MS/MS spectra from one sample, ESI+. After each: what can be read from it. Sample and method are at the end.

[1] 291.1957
55.0183 (10), 55.0547 (11, C4H7+), 57.0340 (11), 67.0546 (29, C5H7+), 69.0702 (15, C5H9+), 79.0544 (47, C6H7+), 81.0700 (45, C6H9+), 83.0857 (12, C6H11+), 91.0543 (18, C7H7+), 93.0699 (82, C7H9+ (loss of C11H18O3)), 95.0855 (38, C7H11+ (loss of C11H16O3)), 105.0699 (19, C8H9+ (loss of C10H18O3)), 107.0856 (67, C8H11+ (loss of C10H16O3)), 109.0648 (50, C7H9O+ (loss of C11H18O2)), 109.1013 (17, C8H13+ (loss of C10H14O3)), 117.0699 (11, C9H9+ (loss of C9H18O3)), 119.0856 (21, C9H11+ (loss of C9H16O3)), 121.1012 (58), 123.0804 (10, C8H11O+ (loss of C10H16O2)), 131.0856 (16), 133.1011 (21), 135.0804 (100), 135.1167 (74, C10H15+ (loss of C8H12O3)), 145.1012 (15), 147.1169 (15, C11H15+ (loss of C7H12O3)), 149.0961 (20, C10H13O+ (loss of C8H14O2)), 149.1325 (50, C11H17+ (loss of C7H10O3)), 157.1013 (10, C12H13+ (loss of C6H14O3)), 159.1168 (12, C12H15+ (loss of C6H12O3)), 161.0961 (10, C11H13O+ (loss of C7H14O2)), 161.1325 (14, C12H17+ (loss of C6H10O3)), 163.1480 (16, C12H19+ (loss of C6H8O3)), 217.1590 (16), 259.2058 (11), 273.1851 (15, C18H25O2+ (loss of H2O)), 291.1956 (36, C18H27O3+ precursor)
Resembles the [M+H-H2O]+ spectrum of FA 18:3;O (m/z 277.2162); the precursor differs by +O -H2. That gives C18H27O3+. Likely change: CH2 oxidized to a carbonyl. The link is tentative. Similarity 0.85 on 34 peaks. tR 7.0 min.

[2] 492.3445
67.0544 (4), 69.0703 (9, C5H9+), 70.0655 (5, C4H8N+), 81.0702 (6, C6H9+), 83.0855 (5, C6H11+), 93.0702 (5, C7H9+), 95.0854 (9, C7H11+), 97.1016 (4, C7H13+), 109.1010 (4), 155.0110 (8, C3H8O5P+), 198.0529 (4), 239.0891 (8), 240.0925 (4), 320.3315 (100, C22H42N+ (loss of C3H9O6P)), 338.3423 (71, C22H44NO+ (loss of C3H7O5P)), 370.8182 (4), 474.3347 (33, C25H49NO5P+ (loss of H2O)), 492.3444 (28, C25H51NO6P+ precursor)
Lipid LPE O-20:2 (C25H50NO6P, [M+H]+); chains and positions are not fixed. (p = 0.92). tR 7.2 min.

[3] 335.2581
55.0548 (4, C4H7+), 67.0546 (8, C5H7+), 69.0702 (8, C5H9+), 71.0858 (19, C5H11+), 79.0544 (6, C6H7+), 81.0700 (15, C6H9+), 83.0856 (6, C6H11+), 91.0541 (5, C7H7+), 93.0699 (11, C7H9+), 95.0491 (8, C6H7O+), 95.0855 (13, C7H11+), 99.0804 (12), 105.0698 (9, C8H9+), 107.0855 (11, C8H11+), 109.0648 (11, C7H9O+), 109.1012 (7, C8H13+), 119.0855 (9, C9H11+), 121.1011 (9), 123.0804 (5, C8H11O+), 131.0855 (5), 133.1011 (9), 135.1166 (7, C10H15+), 137.0961 (4, C9H13O+ (loss of C12H22O2)), 145.1011 (7), 147.1168 (6, C11H15+ (loss of C10H20O3)), 151.1116 (10, C10H15O+ (loss of C11H20O2)), 159.1170 (5, C12H15+ (loss of C9H20O3)), 161.1322 (5, C12H17+ (loss of C9H18O3)), 165.1273 (100, C11H17O+ (loss of C10H18O2)), 179.1429 (7, C12H19O+ (loss of C9H16O2)), 205.1586 (4, C14H21O+ (loss of C7H14O2)), 219.1743 (7, C15H23O+ (loss of C6H12O2)), 303.2310 (8), 317.2099 (4), 317.2467 (17, C21H33O2+ (loss of H2O)), 335.2573 (68, C21H35O3+ precursor)
Level 3: related to FA 18:4, with +C3H6O (+58.0419 Da). Formula C21H34O3, [M+H]+. The formula is firmer than the structure. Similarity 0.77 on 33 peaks. tR 6.7 min.

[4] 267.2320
55.0547 (11, C4H7+), 57.0704 (16, C4H9+), 67.0546 (29, C5H7+), 69.0702 (38, C5H9+ (loss of C12H22O2)), 71.0859 (7, C5H11+ (loss of C12H20O2)), 81.0701 (75, C6H9+ (loss of C11H22O2)), 83.0856 (30, C6H11+ (loss of C11H20O2)), 91.0541 (10, C7H7+ (loss of C10H24O2)), 93.0699 (14, C7H9+ (loss of C10H22O2)), 95.0856 (100, C7H11+ (loss of C10H20O2)), 97.1012 (22, C7H13+ (loss of C10H18O2)), 105.0699 (10, C8H9+ (loss of C9H22O2)), 107.0856 (12, C8H11+ (loss of C9H20O2)), 109.1012 (67, C8H13+ (loss of C9H18O2)), 111.1167 (12, C8H15+ (loss of C9H16O2)), 119.0855 (14, C9H11+ (loss of C8H20O2)), 121.1011 (15), 123.1168 (29, C9H15+ (loss of C8H16O2)), 133.1011 (20), 135.1168 (16, C10H15+ (loss of C7H16O2)), 137.0960 (7, C9H13O+ (loss of C8H18O)), 137.1327 (13, C10H17+ (loss of C7H14O2)), 147.1167 (20), 149.1323 (9, C11H17+ (loss of C6H14O2)), 151.1118 (9, C10H15O+ (loss of C7H16O)), 151.1482 (9, C11H19+ (loss of C6H12O2)), 161.1325 (14), 175.1484 (10), 183.1164 (7), 193.1951 (7, C14H25+ (loss of C3H6O2)), 197.1326 (7), 217.1952 (34, C16H25+ (loss of CH6O2)), 221.2265 (31, C16H29+ (loss of CH2O2)), 231.2107 (22), 235.2057 (22, C16H27O+ (loss of CH4O)), 249.2214 (24)
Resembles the [M+H-H2O]+ spectrum of FA 18:1;O methyl ester (m/z 295.2632); the precursor differs by -C2H4. Ion formula C17H31O2+. The scaffold is a hypothesis. tR 6.9 min.

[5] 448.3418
55.0547 (4, C4H7+), 57.0339 (2, C3H5O+), 60.0812 (26, C3H10N+), 67.0545 (13, C5H7+), 69.0702 (7, C5H9+), 79.0544 (7, C6H7+), 81.0700 (17, C6H9+), 83.0856 (4, C6H11+), 85.0285 (100, C4H5O2+), 91.0543 (5, C7H7+), 93.0699 (14, C7H9+), 95.0855 (14, C7H11+), 105.0698 (4, C8H9+), 107.0856 (8, C8H11+), 109.1011 (6, C8H13+), 119.0854 (5, C9H11+), 121.1011 (10), 123.1168 (2, C9H15+), 131.0855 (3), 133.1013 (5), 135.1167 (4, C10H15+), 143.0856 (2), 144.1019 (6, C7H14NO2+), 145.1013 (2), 147.1167 (3, C11H15+), 157.0497 (4, C7H9O4+), 157.1012 (2, C12H13+), 171.1170 (2, C13H15+), 185.1325 (2, C14H17+), 430.3075 (3), 448.3421 (67, C27H46NO4+ precursor)
C27H45NO4, seen as [M+H]+: CAR 20:4. The chain is known only by its carbons and double bonds. Belongs to acylcarnitine. tR 6.5 min.

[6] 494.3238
58.0656 (100, C3H8N+), 69.0702 (3), 76.0759 (7, C3H10NO+), 83.0857 (2), 95.0855 (2), 104.1070 (14, C5H14NO+), 184.0732 (5, C5H15NO4P+), 339.2894 (30, C21H39O3+ (loss of C3H10NO4P))
C24H49NO7P+; most likely C24H48NO7P as [M+H]+. No structure assigned. Class: Glycerophospholipids. (p = 0.95). tR 6.5 min.
Candidates for C24H48NO7P [M+H]+, with the chance of each: CCCCCCCCC=CCCCCCCCC(=O)OCC(O)COP(=O)(O)OCCNC (in silico) (0.16) | CCCCCCCCC=CCCCCCCCC(=O)OC(CO)COP(=O)(O)OCCNC (in silico) (0.07) | none of these (0.77)

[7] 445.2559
234.1226 (5), 369.2400 (100, C22H34NaO3+ (loss of C2H4O3)), 383.2559 (10, C23H36NaO3+ (loss of CH2O3)), 401.2664 (4, C23H38NaO4+ (loss of CO2))
C24H38NaO6+; most likely C24H38O6 as [M+Na]+. No structure assigned. (p = 0.95). tR 6.9 min.
Candidates for C24H38O6 [M+Na]+, with the chance of each: CC(C=CC(=O)O)C1CCC2C3C(O)C(O)C4CC(O)CCC4(C)C3CC(O)C12C (0.15) | none of these (0.85)

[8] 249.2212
55.0547 (12, C4H7+ (loss of C13H22O)), 57.0704 (11, C4H9+ (loss of C13H20O)), 67.0546 (22, C5H7+ (loss of C12H22O)), 69.0702 (42, C5H9+ (loss of C12H20O)), 71.0859 (5, C5H11+ (loss of C12H18O)), 79.0544 (11, C6H7+ (loss of C11H22O)), 81.0700 (40, C6H9+ (loss of C11H20O)), 83.0856 (20, C6H11+ (loss of C11H18O)), 91.0542 (10, C7H7+ (loss of C10H22O)), 93.0699 (22, C7H9+ (loss of C10H20O)), 95.0855 (64, C7H11+ (loss of C10H18O)), 97.1012 (15, C7H13+ (loss of C10H16O)), 105.0699 (14, C8H9+ (loss of C9H20O)), 107.0855 (20, C8H11+ (loss of C9H18O)), 109.1012 (42, C8H13+ (loss of C9H16O)), 111.1168 (7, C8H15+ (loss of C9H14O)), 119.0855 (16, C9H11+ (loss of C8H18O)), 121.1011 (27), 123.0806 (4, C8H11O+ (loss of C9H18)), 123.1167 (17, C9H15+ (loss of C8H14O)), 133.1012 (32), 135.1168 (28, C10H15+ (loss of C7H14O)), 137.0961 (8, C9H13O+ (loss of C8H16)), 137.1323 (8, C10H17+ (loss of C7H12O)), 147.1167 (25, C11H15+ (loss of C6H14O)), 149.1326 (19, C11H17+ (loss of C6H12O)), 151.1118 (21, C10H15O+ (loss of C7H14)), 151.1478 (4, C11H19+ (loss of C6H10O)), 161.1325 (18, C12H17+ (loss of C5H12O)), 163.1480 (7, C12H19+ (loss of C5H10O)), 165.1273 (6), 175.1481 (18, C13H19+ (loss of C4H10O)), 189.1638 (8, C14H21+ (loss of C3H8O)), 203.1787 (4, C15H23+ (loss of C2H6O)), 231.2107 (71, C17H27+ (loss of H2O)), 249.2213 (100, C17H29O+ precursor)
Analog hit: FA 18:3 | [M+H-H2O]+ | delta -12.0000 | -C. Ion formula C17H29O+. May be an in-source fragment of scan 4. tR 6.9 min.

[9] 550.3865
60.0812 (7, C3H10N+), 86.0965 (23, C5H12N+), 104.1070 (87, C5H14NO+), 124.9998 (8, C2H6O4P+), 184.0733 (100, C5H15NO4P+), 532.3759 (3), 550.3868 (8, C28H57NO7P+ precursor)
lysophosphatidylcholine; LPC 20:1; C28H56NO7P; [M+H]+. tR 7.1 min.

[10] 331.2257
57.0340 (7, C3H5O+), 57.0704 (9, C4H9+), 67.0546 (17, C5H7+), 69.0702 (12, C5H9+), 79.0543 (13, C6H7+), 81.0701 (18, C6H9+), 91.0543 (12, C7H7+), 93.0700 (13, C7H9+), 95.0855 (22, C7H11+), 105.0700 (14, C8H9+), 107.0858 (11, C8H11+), 109.0648 (10, C7H9O+), 109.1013 (12, C8H13+), 111.0441 (7, C6H7O2+), 117.0698 (10, C9H9+), 119.0855 (19, C9H11+), 121.0648 (9, C8H9O+), 121.1014 (9), 131.0854 (13), 133.1012 (14), 135.0802 (9), 143.0854 (8, C11H11+ (loss of C8H21NaO3)), 145.1015 (12), 147.0804 (9, C10H11O+ (loss of C9H21NaO2)), 147.1164 (10, C11H15+ (loss of C8H17NaO3)), 149.0596 (10, C9H9O2+ (loss of C10H23NaO)), 159.0802 (8, C11H11O+ (loss of C8H21NaO2)), 159.1170 (7, C12H15+ (loss of C7H17NaO3)), 161.0956 (8, C11H13O+ (loss of C8H19NaO2)), 161.1322 (10, C12H17+ (loss of C7H15NaO3)), 173.0963 (6, C12H13O+ (loss of C7H19NaO2)), 175.1484 (6, C13H19+ (loss of C6H13NaO3)), 187.1118 (7), 201.1281 (8), 313.1796 (11), 331.2248 (100, C19H32NaO3+ precursor)
Formula C19H32O3 ([M+Na]+), rings plus double bonds: 4. No structure assigned. tR 6.9 min.

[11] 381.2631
57.0339 (4), 67.0546 (8, C5H7+), 69.0702 (8, C5H9+), 71.0858 (7, C5H11+), 79.0545 (5, C6H7+), 81.0700 (14, C6H9+), 91.0542 (4, C7H7+), 93.0699 (11, C7H9+), 95.0492 (5, C6H7O+), 95.0855 (12, C7H11+), 97.0648 (6, C6H9O+), 99.0803 (5, C6H11O+), 105.0699 (7, C8H9+), 107.0855 (8, C8H11+), 109.0647 (20, C7H9O+), 109.1011 (6, C8H13+), 119.0855 (9, C9H11+), 121.0648 (5, C8H9O+), 121.1012 (8), 131.0854 (6), 133.1011 (6), 135.0805 (6), 137.0960 (11, C9H13O+), 145.1011 (8), 147.1167 (5, C11H15+), 159.1168 (5, C12H15+), 163.1117 (11, C11H15O+), 165.1273 (76, C11H17O+), 173.1326 (6, C13H17+), 191.1429 (22, C13H19O+ (loss of C9H18O4)), 251.1641 (4), 261.2213 (11, C18H29O+ (loss of C4H8O4)), 289.2162 (100, C19H29O2+ (loss of C3H8O3)), 307.2266 (16, C19H31O3+ (loss of C3H6O2)), 363.2532 (5, C22H35O4+ (loss of H2O)), 381.2625 (51, C22H37O5+ precursor)
C22H37O5+; most likely C22H36O5 as [M+H]+. No structure assigned. (p = 0.71). tR 6.6 min.

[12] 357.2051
55.0547 (8, C4H7+), 57.0703 (6, C4H9+), 67.0546 (13, C5H7+), 69.0701 (13, C5H9+), 71.0858 (6, C5H11+), 79.0545 (10, C6H7+), 81.0700 (18, C6H9+), 83.0856 (9), 91.0541 (9, C7H7+), 93.0699 (13, C7H9+), 95.0855 (17, C7H11+), 97.0647 (8), 97.1011 (5), 105.0697 (6, C8H9+), 107.0491 (6), 107.0851 (8, C8H11+), 109.0648 (9, C7H9O+), 109.1009 (9, C8H13+), 117.0697 (8, C9H9+), 119.0856 (9, C9H11+), 121.1010 (7), 129.0697 (7, C10H9+), 131.0854 (11), 133.0644 (6), 133.1011 (9), 143.0857 (5, C11H11+), 145.1008 (6), 147.0803 (6), 155.0855 (5, C12H11+), 159.0805 (5), 161.0959 (6), 169.1010 (6, C13H13+ (loss of C7H17NaO4)), 171.1170 (6, C13H15+ (loss of C7H15NaO4)), 199.1118 (6), 339.1960 (8), 357.2036 (100, C20H30NaO4+ precursor)
[M+Na]+ of C20H30O4. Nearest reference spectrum 7-hydroxy-1,4a-dimethyl-9-oxo-7-propan-2-yl-2,3,4,4b,5,6,10,10a-octahydrophenanthrene-1-carboxylic acid, CC(C)C1(O)C=C2C(=O)CC3C(C)(C(=O)O)CCCC3(C)C2CC1; the fit is partial, so an isomer is as likely. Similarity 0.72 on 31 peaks. tR 6.8 min.

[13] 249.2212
55.0547 (9), 57.0703 (15), 67.0546 (20, C5H7+ (loss of C12H22O)), 69.0702 (16, C5H9+ (loss of C12H20O)), 71.0858 (6, C5H11+ (loss of C12H18O)), 79.0544 (14, C6H7+ (loss of C11H22O)), 81.0700 (44, C6H9+ (loss of C11H20O)), 83.0856 (11, C6H11+ (loss of C11H18O)), 91.0541 (13, C7H7+ (loss of C10H22O)), 93.0699 (26, C7H9+ (loss of C10H20O)), 95.0855 (50, C7H11+ (loss of C10H18O)), 97.0647 (7, C6H9O+ (loss of C11H20)), 97.1011 (8, C7H13+ (loss of C10H16O)), 99.0804 (8, C6H11O+ (loss of C11H18)), 105.0699 (21, C8H9+ (loss of C9H20O)), 107.0855 (27, C8H11+ (loss of C9H18O)), 109.1012 (30, C8H13+ (loss of C9H16O)), 119.0854 (25, C9H11+ (loss of C8H18O)), 121.1011 (28), 123.1167 (16, C9H15+ (loss of C8H14O)), 133.1011 (33), 135.1167 (25, C10H15+ (loss of C7H14O)), 137.0596 (14), 137.1324 (8, C10H17+ (loss of C7H12O)), 147.1167 (34, C11H15+ (loss of C6H14O)), 149.1324 (17, C11H17+ (loss of C6H12O)), 151.1116 (7, C10H15O+ (loss of C7H14)), 151.1479 (9, C11H19+ (loss of C6H10O)), 161.1324 (24, C12H17+ (loss of C5H12O)), 163.1480 (9, C12H19+ (loss of C5H10O)), 175.1479 (17, C13H19+ (loss of C4H10O)), 189.1636 (10, C14H21+ (loss of C3H8O)), 191.1792 (7, C14H23+ (loss of C3H6O)), 205.1948 (11, C15H25+ (loss of C2H4O)), 231.2106 (82, C17H27+ (loss of H2O)), 249.2212 (100, C17H29O+ precursor)
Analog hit: FA 18:2 | [M+H-H2O]+ | delta -14.0157 | -CH2. Ion formula C17H29O+. tR 6.5 min.

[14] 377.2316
55.0547 (13, C4H7+), 67.0546 (29, C5H7+), 69.0702 (20, C5H9+), 79.0545 (32, C6H7+), 81.0336 (13), 81.0701 (44, C6H9+), 83.0493 (22), 91.0543 (23, C7H7+), 93.0699 (43, C7H9+), 95.0491 (23, C6H7O+), 95.0855 (49, C7H11+), 99.0806 (14, C6H11O+), 105.0699 (23, C8H9+), 107.0492 (28, C7H7O+), 107.0856 (25, C8H11+), 109.0647 (15, C7H9O+), 117.0699 (24, C9H9+), 119.0855 (24, C9H11+), 121.0649 (15, C8H9O+), 121.1011 (22), 123.0804 (27, C8H11O+), 129.0699 (12, C10H9+), 131.0854 (25), 133.0649 (16, C9H9O+), 133.1011 (25), 135.0802 (27), 145.1013 (24), 147.0801 (15, C10H11O+), 149.0963 (17, C10H13O+), 151.1117 (15, C10H15O+), 157.1012 (12, C12H13+), 159.1165 (12, C12H15+), 161.0966 (16, C11H13O+), 163.0754 (12, C10H11O2+), 359.2218 (15), 377.2304 (100, C22H33O5+ precursor)
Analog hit: 7-hydroxy-1,4a-dimethyl-9-oxo-7-propan-2-yl-2,3,4,4b,5,6,10,10a-octahydrophenanthrene-1-carboxylic acid | CC(C)C1(O)C=C2C(=O)CC3C(C)(C(=O)O)CCCC3(C)C2CC1 | [M+H]+ | delta +42.0106 | +C2H2O. Ion C22H33O5+, neutral C22H32O5. Treat the relationship as a lead only. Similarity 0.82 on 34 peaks. tR 6.6 min.

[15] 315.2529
55.0547 (16, C4H7+), 67.0546 (25, C5H7+), 69.0702 (22, C5H9+), 79.0544 (19, C6H7+), 81.0701 (35, C6H9+), 91.0543 (33, C7H7+), 93.0699 (26, C7H9+), 95.0856 (29, C7H11+), 105.0700 (24, C8H9+), 107.0856 (26, C8H11+), 109.1013 (16, C8H13+), 117.0698 (100, C9H9+ (loss of C9H26O4)), 119.0856 (24, C9H11+ (loss of C9H24O4)), 121.1011 (23), 129.0697 (26, C10H9+ (loss of C8H26O4)), 131.0856 (62), 133.1011 (24), 135.1168 (18, C10H15+ (loss of C8H20O4)), 143.0854 (26, C11H11+ (loss of C7H24O4)), 145.1011 (45), 147.1170 (14, C11H15+ (loss of C7H20O4)), 157.1012 (24, C12H13+ (loss of C6H22O4)), 159.1169 (40, C12H15+ (loss of C6H20O4)), 169.1009 (16), 171.1170 (26, C13H15+ (loss of C5H20O4)), 173.1325 (29, C13H17+ (loss of C5H18O4)), 185.1325 (24), 187.1483 (16), 195.1167 (21), 199.1117 (15), 199.1481 (23, C15H19+ (loss of C3H16O4)), 209.1328 (14), 213.1279 (15), 241.1948 (21), 265.1949 (26), 283.2056 (42)
The ion is C18H35O4+. Another ion of the same compound would help confirm this. (p = 0.97). tR 6.9 min.

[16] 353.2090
55.0548 (3, C4H7+), 57.0339 (2, C3H5O+), 57.0702 (3, C4H9+), 67.0547 (7, C5H7+), 69.0701 (6, C5H9+), 71.0858 (2, C5H11+), 79.0544 (4, C6H7+), 81.0701 (13, C6H9+), 83.0855 (3, C6H11+), 91.0539 (3, C7H7+), 93.0699 (8, C7H9+), 95.0855 (10, C7H11+), 97.1012 (3, C7H13+), 105.0698 (4, C8H9+), 107.0854 (5, C8H11+), 109.1013 (7, C8H13+), 117.0699 (3, C9H9+), 119.0855 (4, C9H11+), 121.1014 (6), 129.0695 (2, C10H9+), 131.0853 (3), 133.1015 (3), 135.1167 (4, C10H15+), 137.0960 (3, C9H13O+), 145.1009 (4), 149.1323 (3, C11H17+), 159.1167 (3, C12H15+ (loss of C9H15NaO3)), 161.1319 (5, C12H17+ (loss of C9H13NaO3)), 169.1016 (2, C13H13+ (loss of C8H17NaO3)), 173.1317 (3, C13H17+ (loss of C8H13NaO3)), 177.1636 (3, C13H21+ (loss of C8H9NaO3)), 183.1170 (2, C14H15+ (loss of C7H15NaO3)), 261.2211 (6, C18H29O+ (loss of C3HNaO2)), 303.2311 (3), 321.2413 (3), 353.2086 (100, C21H30NaO3+ precursor)
Formula only (level 4): C21H30O3, [M+Na]+. tR 7.2 min.

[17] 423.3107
67.0547 (10, C5H7+), 69.0702 (11, C5H9+), 71.0493 (5, C4H7O+), 71.0859 (8, C5H11+), 79.0545 (7, C6H7+), 81.0701 (20, C6H9+), 83.0856 (6, C6H11+), 91.0543 (8, C7H7+), 93.0699 (14, C7H9+), 95.0855 (19, C7H11+), 97.1012 (6, C7H13+), 99.0808 (6, C6H11O+), 105.0699 (9, C8H9+), 107.0855 (13, C8H11+), 109.0649 (10, C7H9O+), 109.1011 (12, C8H13+), 119.0856 (7, C9H11+), 121.1014 (8), 123.0805 (25, C8H11O+), 123.1172 (6, C9H15+), 131.0854 (5), 133.1013 (8), 135.0806 (9), 145.1013 (6), 147.1165 (6, C11H15+), 149.0962 (5, C10H13O+), 161.1326 (5, C12H17+), 177.1275 (9, C12H17O+), 179.1429 (86, C12H19O+), 193.1591 (6, C13H21O+), 275.2007 (6, C18H27O2+ (loss of C7H16O3)), 303.2685 (6, C21H35O+ (loss of C4H8O4)), 331.2631 (74, C22H35O2+ (loss of C3H8O3)), 349.2730 (12, C22H37O3+ (loss of C3H6O2)), 385.2358 (5), 423.3120 (100, C25H43O5+ precursor)
C25H43O5+; most likely C25H42O5 as [M+H]+. No structure assigned. (p = 0.83). tR 6.6 min.
Candidates for C25H42O5 [M+H]+, with the chance of each: CCCCCc1oc(C=CCCCCCCCCC(=O)OCC(O)CO)c(C)c1C (in silico) (0.16) | none of these (0.84)

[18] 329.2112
67.0546 (25, C5H7+), 69.0702 (16, C5H9+), 79.0544 (19, C6H7+), 81.0701 (26, C6H9+), 83.0858 (11), 91.0542 (23, C7H7+), 93.0699 (27, C7H9+), 95.0492 (19, C6H7O+), 95.0855 (21, C7H11+), 105.0699 (21, C8H9+), 107.0856 (16, C8H11+), 109.0648 (19), 109.1012 (10, C8H13+), 117.0699 (29, C9H9+), 119.0857 (19, C9H11+), 121.1011 (15), 129.0698 (17, C10H9+), 131.0856 (38), 133.1011 (12), 135.1166 (10), 143.0856 (18, C11H11+ (loss of C10H18O3)), 145.0646 (12, C10H9O+ (loss of C11H20O2)), 145.1012 (32), 147.0806 (25, C10H11O+ (loss of C11H18O2)), 155.0854 (12, C12H11+ (loss of C9H18O3)), 157.1015 (16, C12H13+ (loss of C9H16O3)), 159.0809 (13, C11H11O+ (loss of C10H18O2)), 159.1168 (18, C12H15+ (loss of C9H14O3)), 161.0962 (10, C11H13O+ (loss of C10H16O2)), 169.1008 (11, C13H13+ (loss of C8H16O3)), 173.0956 (21, C12H13O+ (loss of C9H16O2)), 173.1324 (12, C13H17+ (loss of C8H12O3)), 185.0962 (11, C13H13O+ (loss of C8H16O2)), 187.1120 (15, C13H15O+ (loss of C8H14O2)), 199.1115 (20, C14H15O+ (loss of C7H14O2)), 329.2092 (100, C21H29O3+ precursor)
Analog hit: 9-hydroxy-1,4a-dimethyl-7-propan-2-yl-2,3,4,9,10,10a-hexahydrophenanthrene-1-carboxylic acid | CC(C)c1ccc2c(c1)C(O)CC1C(C)(C(=O)O)CCCC21C | [M+H]+ | delta +12.0000 | +C. Likely C21H28O3, observed as [M+H]+. The link is tentative. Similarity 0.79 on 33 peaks. tR 6.9 min.

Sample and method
Source given for the study: environmental samples
Mass spectrometer: Q Exactive
Preparation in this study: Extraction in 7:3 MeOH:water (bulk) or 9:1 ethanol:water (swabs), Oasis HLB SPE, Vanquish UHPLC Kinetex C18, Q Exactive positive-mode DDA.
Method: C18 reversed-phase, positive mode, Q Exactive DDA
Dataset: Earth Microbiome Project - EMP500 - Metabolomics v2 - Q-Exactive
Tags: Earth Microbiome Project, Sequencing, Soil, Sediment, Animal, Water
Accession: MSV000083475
